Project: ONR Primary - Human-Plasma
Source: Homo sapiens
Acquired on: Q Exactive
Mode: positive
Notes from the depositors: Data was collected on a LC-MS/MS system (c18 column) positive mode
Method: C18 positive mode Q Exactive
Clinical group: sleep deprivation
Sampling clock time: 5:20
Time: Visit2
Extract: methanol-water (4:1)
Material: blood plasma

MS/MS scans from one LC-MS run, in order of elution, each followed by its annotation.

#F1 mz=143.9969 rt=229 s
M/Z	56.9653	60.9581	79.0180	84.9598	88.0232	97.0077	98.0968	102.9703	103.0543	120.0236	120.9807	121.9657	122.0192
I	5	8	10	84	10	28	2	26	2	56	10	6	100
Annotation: Unknown.

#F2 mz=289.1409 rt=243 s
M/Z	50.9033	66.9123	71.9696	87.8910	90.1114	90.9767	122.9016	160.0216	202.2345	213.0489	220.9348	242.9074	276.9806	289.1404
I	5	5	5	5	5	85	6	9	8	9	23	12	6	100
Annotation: No confident match or formula.

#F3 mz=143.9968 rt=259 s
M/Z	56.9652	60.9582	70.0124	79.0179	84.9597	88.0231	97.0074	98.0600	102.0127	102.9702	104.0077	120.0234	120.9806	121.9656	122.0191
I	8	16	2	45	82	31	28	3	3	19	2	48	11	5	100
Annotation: Unknown.

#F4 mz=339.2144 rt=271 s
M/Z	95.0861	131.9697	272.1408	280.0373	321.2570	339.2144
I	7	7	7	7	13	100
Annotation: Not annotated.

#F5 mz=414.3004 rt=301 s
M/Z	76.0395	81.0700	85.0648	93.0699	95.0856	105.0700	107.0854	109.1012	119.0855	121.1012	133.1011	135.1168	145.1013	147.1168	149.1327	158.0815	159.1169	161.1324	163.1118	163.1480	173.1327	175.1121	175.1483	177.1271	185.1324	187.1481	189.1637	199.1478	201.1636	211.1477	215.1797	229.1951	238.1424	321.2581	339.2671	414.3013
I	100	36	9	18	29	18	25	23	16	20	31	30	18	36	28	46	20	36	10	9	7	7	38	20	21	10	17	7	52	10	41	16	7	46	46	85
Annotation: Level 2: Glycoursodeoxycholic acid | C26H43NO5 | [M+H-2H2O]+ | CC(CCC(=O)NCC(=O)O)C1CCC2C3C(O)CC4CC(O)CCC4(C)C3CCC12C.
Peaks: 76.0395 C2H6NO2+; 81.0700 C6H9+; 85.0648 C5H9O+; 93.0699 C7H9+; 95.0856 C7H11+; 105.0700 C8H9+; 107.0854 C8H11+; 109.1012 C8H13+; 119.0855 C9H11+; 121.1012 C9H13+; 133.1011 C10H13+; 135.1168 C10H15+; 145.1013 C11H13+; 147.1168 C11H15+; 149.1327 C11H17+; 158.0815 C7H12NO3+; 159.1169 C12H15+; 161.1324 C12H17+; 163.1118 C11H15O+; 163.1480 C12H19+; 173.1327 C13H17+; 175.1483 C13H19+; 177.1271 C12H17O+; 185.1324 C14H17+; 187.1481 C14H19+; 189.1637 C14H21+; 199.1478 C15H19+; 201.1636 C15H21+; 211.1477 C16H19+; 215.1797 C16H23+; 229.1951 C17H25+; 321.2581 C24H33+ (loss of C2H7NO3); 339.2671 C24H35O+ (loss of C2H5NO2); 414.3013 precursor

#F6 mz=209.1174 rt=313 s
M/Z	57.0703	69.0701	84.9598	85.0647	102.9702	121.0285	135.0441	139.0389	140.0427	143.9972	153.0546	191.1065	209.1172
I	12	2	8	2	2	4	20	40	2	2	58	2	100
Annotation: Ion formula C12H17O3+; adduct and structure open. (p = 1.00).
Peaks: 57.0703 C4H9+; 121.0285 C7H5O2+ (loss of C5H12O); 135.0441 C8H7O2+ (loss of C4H10O); 139.0389 C7H7O3+ (loss of C5H10); 153.0546 C8H9O3+ (loss of C4H8); 209.1172 precursor

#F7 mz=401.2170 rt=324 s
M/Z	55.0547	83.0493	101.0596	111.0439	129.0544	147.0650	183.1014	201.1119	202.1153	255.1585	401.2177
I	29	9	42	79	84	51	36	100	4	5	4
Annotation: Ion formula C20H33O8+; adduct and structure open. (p = 1.00).
Peaks: 55.0547 C4H7+; 83.0493 C5H7O+; 101.0596 C5H9O2+; 111.0439 C6H7O2+; 129.0544 C6H9O3+; 147.0650 C6H11O4+; 183.1014 C10H15O3+; 201.1119 C10H17O4+; 255.1585 C14H23O4+; 401.2177 precursor
